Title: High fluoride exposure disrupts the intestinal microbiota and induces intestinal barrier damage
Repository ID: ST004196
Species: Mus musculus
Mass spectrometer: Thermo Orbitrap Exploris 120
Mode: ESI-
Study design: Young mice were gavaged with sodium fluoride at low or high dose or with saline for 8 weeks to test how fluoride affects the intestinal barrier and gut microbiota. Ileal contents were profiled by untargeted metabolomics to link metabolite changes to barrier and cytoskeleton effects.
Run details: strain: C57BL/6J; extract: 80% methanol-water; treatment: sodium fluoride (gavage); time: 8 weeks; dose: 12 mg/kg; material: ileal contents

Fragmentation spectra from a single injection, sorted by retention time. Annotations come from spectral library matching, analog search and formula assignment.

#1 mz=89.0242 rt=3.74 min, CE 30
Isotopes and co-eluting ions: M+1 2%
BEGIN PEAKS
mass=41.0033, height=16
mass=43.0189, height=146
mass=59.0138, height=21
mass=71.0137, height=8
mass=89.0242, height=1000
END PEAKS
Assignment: Composition C3H5O3-; not identified further. Confidence 1.00.
Peaks:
41.0033 C2HO- loss of CH4O2
43.0189 C2H3O- loss of CH2O2
59.0138 C2H3O2- loss of CH2O
71.0137 C3H3O2- loss of H2O
89.0242 C3H5O3- (precursor)

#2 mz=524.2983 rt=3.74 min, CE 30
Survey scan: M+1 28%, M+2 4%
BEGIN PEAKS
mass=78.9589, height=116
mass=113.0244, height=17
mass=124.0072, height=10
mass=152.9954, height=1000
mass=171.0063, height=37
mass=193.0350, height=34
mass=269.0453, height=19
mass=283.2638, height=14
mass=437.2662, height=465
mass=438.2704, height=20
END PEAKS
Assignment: LPS 18:0, C24H48NO9P, [M-H]- (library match). Branching and the place of the chain on the backbone are not determined. Class: lysophosphatidylserine.
Peaks:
78.9589 O3P-
152.9954 C3H6O5P-
171.0063 C3H8O6P-
283.2638 C18H35O2-
437.2662 C21H42O7P- loss of C3H5NO2

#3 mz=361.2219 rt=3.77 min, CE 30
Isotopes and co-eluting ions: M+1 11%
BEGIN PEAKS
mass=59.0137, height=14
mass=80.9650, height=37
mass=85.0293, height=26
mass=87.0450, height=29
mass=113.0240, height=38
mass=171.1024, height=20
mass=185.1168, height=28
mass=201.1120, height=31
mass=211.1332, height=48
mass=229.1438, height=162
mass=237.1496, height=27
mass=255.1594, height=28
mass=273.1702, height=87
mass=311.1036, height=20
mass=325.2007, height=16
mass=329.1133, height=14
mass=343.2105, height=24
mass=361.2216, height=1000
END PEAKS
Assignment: C18H33O7-; most likely C18H34O7 as [M-H]-. No structure assigned. Confidence 0.98.
Peaks:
59.0137 C2H3O2-
85.0293 C4H5O2-
87.0450 C4H7O2-
113.0240 C5H5O3-
171.1024 C9H15O3-
201.1120 C10H17O4-
211.1332 C12H19O3-
229.1438 C12H21O4-
255.1594 C14H23O4-
273.1702 C14H25O5- loss of C4H8O2
325.2007 C18H29O5- loss of 2 H2O
361.2216 C18H33O7- (precursor)
Candidates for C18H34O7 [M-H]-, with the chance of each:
CCC(O)C(O)CC(O)C(O)C=CC(O)CCCCCCCC(=O)O (in silico) (0.07)
CCC(O)C(O)CC1OC(C(O)CCCCCCCC(=O)O)CC1O (in silico) (0.04)
something else (0.89)

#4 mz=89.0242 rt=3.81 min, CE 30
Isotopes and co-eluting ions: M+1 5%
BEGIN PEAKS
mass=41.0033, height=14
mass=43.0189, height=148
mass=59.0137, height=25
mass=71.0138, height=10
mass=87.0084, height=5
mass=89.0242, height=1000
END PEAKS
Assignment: Composition C3H5O3-; not identified further. Confidence 1.00.
Peaks:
41.0033 C2HO- loss of CH4O2
43.0189 C2H3O- loss of CH2O2
59.0137 C2H3O2- loss of CH2O
71.0138 C3H3O2- loss of H2O
89.0242 C3H5O3- (precursor)

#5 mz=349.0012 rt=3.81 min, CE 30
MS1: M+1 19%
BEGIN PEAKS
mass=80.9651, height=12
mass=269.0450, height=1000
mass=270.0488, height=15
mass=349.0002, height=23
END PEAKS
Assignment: C15H9O8S-; most likely C15H10O8S as [M-H]-. No structure assigned. Confidence 0.93.
Peaks:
269.0450 C15H9O5- loss of SO3
349.0002 C15H9O8S- (precursor)

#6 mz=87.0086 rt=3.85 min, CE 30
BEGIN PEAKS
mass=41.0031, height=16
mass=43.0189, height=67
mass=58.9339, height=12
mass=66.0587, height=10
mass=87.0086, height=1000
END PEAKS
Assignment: Composition C3H3O3-; not identified further. Confidence 1.00.
Peaks:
41.0031 C2HO- loss of CH2O2
43.0189 C2H3O- loss of CO2
87.0086 C3H3O3- (precursor)

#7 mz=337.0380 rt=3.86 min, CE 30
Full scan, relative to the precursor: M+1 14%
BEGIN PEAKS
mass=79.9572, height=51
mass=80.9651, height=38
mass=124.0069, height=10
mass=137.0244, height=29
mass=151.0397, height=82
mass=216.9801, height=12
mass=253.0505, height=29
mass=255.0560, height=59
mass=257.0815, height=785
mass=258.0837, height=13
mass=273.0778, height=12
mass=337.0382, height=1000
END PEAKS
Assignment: Composition C15H13O7S-; not identified further. Confidence 0.98.
Peaks:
80.9651 HO3S-
151.0397 C8H7O3-
257.0815 C15H13O4- loss of SO3
337.0382 C15H13O7S- (precursor)

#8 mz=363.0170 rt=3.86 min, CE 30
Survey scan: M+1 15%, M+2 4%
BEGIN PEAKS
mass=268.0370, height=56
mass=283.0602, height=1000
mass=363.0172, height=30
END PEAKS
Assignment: C16H11O8S-; most likely C16H12O8S as [M-H]-. No structure assigned. Confidence 0.96.
Peaks:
283.0602 C16H11O5- loss of SO3
363.0172 C16H11O8S- (precursor)

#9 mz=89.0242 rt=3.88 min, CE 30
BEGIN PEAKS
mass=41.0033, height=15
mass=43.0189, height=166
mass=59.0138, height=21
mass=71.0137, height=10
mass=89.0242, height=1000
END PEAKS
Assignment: Composition C3H5O3-; not identified further. May be an in-source fragment. Confidence 1.00.
Peaks:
41.0033 C2HO- loss of CH4O2
43.0189 C2H3O- loss of CH2O2
59.0138 C2H3O2- loss of CH2O
71.0137 C3H3O2- loss of H2O
89.0242 C3H5O3- (precursor)

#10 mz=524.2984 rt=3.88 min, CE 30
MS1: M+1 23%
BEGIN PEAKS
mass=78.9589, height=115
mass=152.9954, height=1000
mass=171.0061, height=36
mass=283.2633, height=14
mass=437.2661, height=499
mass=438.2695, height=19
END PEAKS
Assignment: C24H48NO9P, seen as [M-H]-: LPS 18:0. Class: lysophosphatidylserine.
Peaks:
78.9589 O3P-
152.9954 C3H6O5P-
171.0061 C3H8O6P-
283.2633 C18H35O2-
437.2661 C21H42O7P- loss of C3H5NO2

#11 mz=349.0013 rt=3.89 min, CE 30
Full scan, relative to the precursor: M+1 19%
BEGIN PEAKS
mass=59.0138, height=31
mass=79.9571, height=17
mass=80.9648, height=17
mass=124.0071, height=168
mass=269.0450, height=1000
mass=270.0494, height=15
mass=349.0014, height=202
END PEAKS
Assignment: C15H9O8S-; most likely C15H10O8S as [M-H]-. No structure assigned. Confidence 0.93.
Peaks:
269.0450 C15H9O5- loss of SO3
349.0014 C15H9O8S- (precursor)

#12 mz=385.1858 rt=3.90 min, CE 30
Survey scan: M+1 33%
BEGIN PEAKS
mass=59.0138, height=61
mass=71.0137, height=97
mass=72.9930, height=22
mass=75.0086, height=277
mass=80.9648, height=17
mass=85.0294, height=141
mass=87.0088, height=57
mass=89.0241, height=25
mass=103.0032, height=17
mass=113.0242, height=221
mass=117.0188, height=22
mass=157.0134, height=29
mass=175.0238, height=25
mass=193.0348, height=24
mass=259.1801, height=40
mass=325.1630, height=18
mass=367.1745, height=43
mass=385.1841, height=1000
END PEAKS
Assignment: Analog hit: boldenone glucuronide | CC12C=CC(=O)C=C1CCC1C2CCC2(C)C(OC3OC(C(=O)O)C(O)C(O)C3O)CCC12 | [M-H]- | delta -76.0313 | -C6H4. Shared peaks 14, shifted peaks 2. Ion C19H29O8-, neutral C19H30O8. The formula is firmer than the structure.
Peaks:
59.0138 C2H3O2-
71.0137 C3H3O2-
72.9930 C2HO3-
75.0086 C2H3O3-
85.0294 C4H5O2-
87.0088 C3H3O3-
89.0241 C3H5O3-
113.0242 C5H5O3-
117.0188 C4H5O4-
385.1841 C19H29O8- (precursor)

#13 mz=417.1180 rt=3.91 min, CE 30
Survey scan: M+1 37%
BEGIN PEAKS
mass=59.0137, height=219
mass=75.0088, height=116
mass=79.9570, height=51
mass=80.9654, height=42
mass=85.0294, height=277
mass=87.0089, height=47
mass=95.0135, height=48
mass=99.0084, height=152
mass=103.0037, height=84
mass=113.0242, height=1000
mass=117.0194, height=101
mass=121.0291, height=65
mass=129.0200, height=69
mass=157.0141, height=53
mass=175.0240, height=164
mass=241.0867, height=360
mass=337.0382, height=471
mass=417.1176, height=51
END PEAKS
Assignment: C21H21O9-; most likely C21H22O9 as [M-H]-. No structure assigned. Confidence 0.98.
Peaks:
59.0137 C2H3O2-
75.0088 C2H3O3-
85.0294 C4H5O2-
87.0089 C3H3O3-
95.0135 C5H3O2-
99.0084 C4H3O3-
103.0037 C3H3O4-
113.0242 C5H5O3-
117.0194 C4H5O4-
121.0291 C7H5O2-
129.0200 C5H5O4-
157.0141 C6H5O5-
175.0240 C6H7O6-
241.0867 C15H13O3-
417.1176 C21H21O9- (precursor)
Candidates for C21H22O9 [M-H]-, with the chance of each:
Equol 4'-O-glucuronide, O=C(O)C1OC(Oc2ccc(C3COc4cc(O)ccc4C3)cc2)C(O)C(O)C1O (0.15)
Equol 7-O-glucuronide, O=C(O)C1OC(Oc2ccc3c(c2)OCC(c2ccc(O)cc2)C3)C(O)C(O)C1O (0.13)
something else (0.72)

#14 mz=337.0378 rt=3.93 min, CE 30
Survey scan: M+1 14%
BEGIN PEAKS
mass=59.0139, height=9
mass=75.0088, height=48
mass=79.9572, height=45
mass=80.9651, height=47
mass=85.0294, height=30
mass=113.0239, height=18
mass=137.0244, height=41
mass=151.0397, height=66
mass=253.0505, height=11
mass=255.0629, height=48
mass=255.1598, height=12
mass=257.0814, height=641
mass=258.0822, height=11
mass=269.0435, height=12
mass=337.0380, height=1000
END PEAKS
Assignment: Composition C15H13O7S-; not identified further. Confidence 0.98.
Peaks:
75.0088 C2H3O3-
80.9651 HO3S-
85.0294 C4H5O2-
137.0244 C7H5O3-
151.0397 C8H7O3-
257.0814 C15H13O4- loss of SO3
337.0380 C15H13O7S- (precursor)

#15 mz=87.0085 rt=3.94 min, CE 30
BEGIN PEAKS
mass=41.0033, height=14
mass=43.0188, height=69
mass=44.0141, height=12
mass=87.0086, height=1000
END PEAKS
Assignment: Composition C3H3O3-; not identified further. Confidence 1.00.
Peaks:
41.0033 C2HO- loss of CH2O2
43.0188 C2H3O- loss of CO2
87.0086 C3H3O3- (precursor)

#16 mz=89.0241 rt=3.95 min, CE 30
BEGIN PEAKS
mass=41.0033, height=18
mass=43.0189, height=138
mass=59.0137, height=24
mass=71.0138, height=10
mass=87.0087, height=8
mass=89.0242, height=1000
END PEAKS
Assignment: Composition C3H5O3-; not identified further. May be an in-source fragment. Confidence 1.00.
Peaks:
41.0033 C2HO- loss of CH4O2
43.0189 C2H3O- loss of CH2O2
59.0137 C2H3O2- loss of CH2O
71.0138 C3H3O2- loss of H2O
89.0242 C3H5O3- (precursor)

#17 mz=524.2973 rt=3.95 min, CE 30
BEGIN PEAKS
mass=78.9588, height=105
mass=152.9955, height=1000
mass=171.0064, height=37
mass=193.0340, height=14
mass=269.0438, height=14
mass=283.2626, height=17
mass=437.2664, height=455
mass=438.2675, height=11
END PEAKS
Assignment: [M-H]- of LPS 18:0, C24H48NO9P; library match, given at the level the spectrum supports. (lysophosphatidylserine).
Peaks:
78.9588 O3P-
152.9955 C3H6O5P-
171.0064 C3H8O6P-
283.2626 C18H35O2-
437.2664 C21H42O7P- loss of C3H5NO2

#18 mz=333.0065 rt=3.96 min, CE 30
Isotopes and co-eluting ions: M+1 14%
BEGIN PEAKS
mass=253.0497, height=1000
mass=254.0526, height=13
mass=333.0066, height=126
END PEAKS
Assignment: C15H9O7S-; most likely C15H10O7S as [M-H]-. No structure assigned. Confidence 0.99.
Peaks:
253.0497 C15H9O4- loss of SO3
333.0066 C15H9O7S- (precursor)
Candidates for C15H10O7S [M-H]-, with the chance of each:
Daidzein 4'-sulfate, O=c1c(-c2ccc(OS(=O)(=O)O)cc2)coc2cc(O)ccc12 (0.10)
[3-(4-hydroxyphenyl)-4-oxochromen-7-yl] hydrogen sulfate, O=c1c(-c2ccc(O)cc2)coc2cc(OS(=O)(=O)O)ccc12 (0.03)
something else (0.87)

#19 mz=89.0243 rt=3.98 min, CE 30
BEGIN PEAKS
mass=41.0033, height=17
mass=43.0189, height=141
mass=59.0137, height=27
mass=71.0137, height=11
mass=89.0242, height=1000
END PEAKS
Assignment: Composition C3H5O3-; not identified further. Confidence 1.00.
Peaks:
41.0033 C2HO- loss of CH4O2
43.0189 C2H3O- loss of CH2O2
59.0137 C2H3O2- loss of CH2O
71.0137 C3H3O2- loss of H2O
89.0242 C3H5O3- (precursor)

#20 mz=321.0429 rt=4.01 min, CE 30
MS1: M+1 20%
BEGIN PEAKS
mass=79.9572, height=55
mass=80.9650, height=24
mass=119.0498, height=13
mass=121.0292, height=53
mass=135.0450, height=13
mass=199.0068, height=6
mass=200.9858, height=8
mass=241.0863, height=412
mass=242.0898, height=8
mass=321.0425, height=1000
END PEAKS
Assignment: Composition C15H13O6S-; not identified further. Confidence 1.00.
Peaks:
80.9650 HO3S-
121.0292 C7H5O2-
241.0863 C15H13O3- loss of SO3
321.0425 C15H13O6S- (precursor)

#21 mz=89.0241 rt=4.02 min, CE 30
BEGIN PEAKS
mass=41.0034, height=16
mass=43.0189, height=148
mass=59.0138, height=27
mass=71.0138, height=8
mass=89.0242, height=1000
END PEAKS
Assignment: Composition C3H5O3-; not identified further. Confidence 1.00.
Peaks:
41.0034 C2HO- loss of CH4O2
43.0189 C2H3O- loss of CH2O2
59.0138 C2H3O2- loss of CH2O
71.0138 C3H3O2- loss of H2O
89.0242 C3H5O3- (precursor)

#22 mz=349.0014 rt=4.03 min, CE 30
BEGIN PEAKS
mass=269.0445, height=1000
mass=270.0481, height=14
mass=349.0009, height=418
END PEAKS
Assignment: C15H9O8S-; most likely C15H10O8S as [M-H]-. No structure assigned. Confidence 0.96.
Peaks:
269.0445 C15H9O5- loss of SO3
349.0009 C15H9O8S- (precursor)

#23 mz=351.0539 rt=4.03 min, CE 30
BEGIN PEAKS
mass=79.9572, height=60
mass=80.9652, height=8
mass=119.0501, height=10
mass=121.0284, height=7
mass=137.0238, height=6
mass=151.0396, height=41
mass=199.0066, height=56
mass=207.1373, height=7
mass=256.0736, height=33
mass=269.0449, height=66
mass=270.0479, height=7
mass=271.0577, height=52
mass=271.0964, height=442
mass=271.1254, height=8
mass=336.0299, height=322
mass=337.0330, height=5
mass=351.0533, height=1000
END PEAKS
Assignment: C16H15O7S-; most likely C16H16O7S as [M-H]-. No structure assigned. Confidence 0.92.
Peaks:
151.0396 C8H7O3-
199.0066 C8H7O4S-
269.0449 C15H9O5- loss of CH6O2S
271.0964 C16H15O4- loss of SO3
336.0299 C15H12O7S-•
351.0533 C16H15O7S- (precursor)

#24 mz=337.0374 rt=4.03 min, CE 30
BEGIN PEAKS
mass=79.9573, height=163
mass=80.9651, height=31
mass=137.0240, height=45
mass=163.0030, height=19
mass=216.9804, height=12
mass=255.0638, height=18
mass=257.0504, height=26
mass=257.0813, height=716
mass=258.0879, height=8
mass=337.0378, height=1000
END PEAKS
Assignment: C15H13O7S-; most likely C15H14O7S as [M-H]-. No structure assigned. Confidence 0.98.
Peaks:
80.9651 HO3S-
137.0240 C7H5O3-
257.0813 C15H13O4- loss of SO3
337.0378 C15H13O7S- (precursor)

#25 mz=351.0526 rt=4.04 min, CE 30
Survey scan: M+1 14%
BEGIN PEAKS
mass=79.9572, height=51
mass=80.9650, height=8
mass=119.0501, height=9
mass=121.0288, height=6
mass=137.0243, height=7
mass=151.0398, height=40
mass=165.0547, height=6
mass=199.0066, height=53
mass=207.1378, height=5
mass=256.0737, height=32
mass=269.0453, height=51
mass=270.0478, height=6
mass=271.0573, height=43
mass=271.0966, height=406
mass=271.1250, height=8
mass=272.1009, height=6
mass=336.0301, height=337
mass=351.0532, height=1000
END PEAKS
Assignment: C16H15O7S-; most likely C16H16O7S as [M-H]-. No structure assigned. Confidence 0.91.
Peaks:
151.0398 C8H7O3-
199.0066 C8H7O4S-
269.0453 C15H9O5- loss of CH6O2S
271.0966 C16H15O4- loss of SO3
336.0301 C15H12O7S-•
351.0532 C16H15O7S- (precursor)

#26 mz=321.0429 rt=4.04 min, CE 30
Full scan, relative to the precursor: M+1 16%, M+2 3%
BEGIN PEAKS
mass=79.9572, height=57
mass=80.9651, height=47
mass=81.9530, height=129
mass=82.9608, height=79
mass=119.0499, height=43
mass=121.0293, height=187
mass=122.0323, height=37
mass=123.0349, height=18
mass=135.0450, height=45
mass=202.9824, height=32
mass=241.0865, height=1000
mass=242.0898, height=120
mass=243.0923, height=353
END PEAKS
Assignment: C15H13O6S-; most likely C15H14O6S as [M-H]-. No structure assigned. Confidence 0.99.
Peaks:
80.9651 HO3S-
119.0499 C8H7O-
121.0293 C7H5O2-
135.0450 C8H7O2-
241.0865 C15H13O3- loss of SO3
Candidates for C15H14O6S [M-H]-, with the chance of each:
O=S(=O)(O)Oc1ccc(C2COc3cc(O)ccc3C2)cc1 (0.42)
O=S(=O)(O)Oc1ccc2c(c1)OCC(c1ccc(O)cc1)C2 (in silico) (0.04)
something else (0.54)

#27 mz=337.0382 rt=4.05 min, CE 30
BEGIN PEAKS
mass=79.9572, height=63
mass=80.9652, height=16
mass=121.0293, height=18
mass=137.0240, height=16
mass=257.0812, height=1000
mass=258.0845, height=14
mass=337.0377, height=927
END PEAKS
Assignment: C15H13O7S-; most likely C15H14O7S as [M-H]-. No structure assigned. Confidence 0.98.
Peaks:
257.0812 C15H13O4- loss of SO3
337.0377 C15H13O7S- (precursor)

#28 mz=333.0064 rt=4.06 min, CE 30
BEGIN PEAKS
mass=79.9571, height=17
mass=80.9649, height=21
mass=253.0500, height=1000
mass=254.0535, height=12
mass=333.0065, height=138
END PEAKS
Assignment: C15H9O7S-; most likely C15H10O7S as [M-H]-. No structure assigned. Confidence 0.99.
Peaks:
253.0500 C15H9O4- loss of SO3
333.0065 C15H9O7S- (precursor)
Candidates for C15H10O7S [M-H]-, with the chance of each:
Daidzein 4'-sulfate, O=c1c(-c2ccc(OS(=O)(=O)O)cc2)coc2cc(O)ccc12 (0.10)
[3-(4-hydroxyphenyl)-4-oxochromen-7-yl] hydrogen sulfate, O=c1c(-c2ccc(O)cc2)coc2cc(OS(=O)(=O)O)ccc12 (0.03)
something else (0.87)

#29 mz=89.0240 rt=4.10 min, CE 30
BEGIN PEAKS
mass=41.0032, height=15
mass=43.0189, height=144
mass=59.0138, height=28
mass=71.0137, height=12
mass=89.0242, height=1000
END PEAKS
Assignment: Composition C3H5O3-; not identified further. Confidence 1.00.
Peaks:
41.0032 C2HO- loss of CH4O2
43.0189 C2H3O- loss of CH2O2
59.0138 C2H3O2- loss of CH2O
71.0137 C3H3O2- loss of H2O
89.0242 C3H5O3- (precursor)
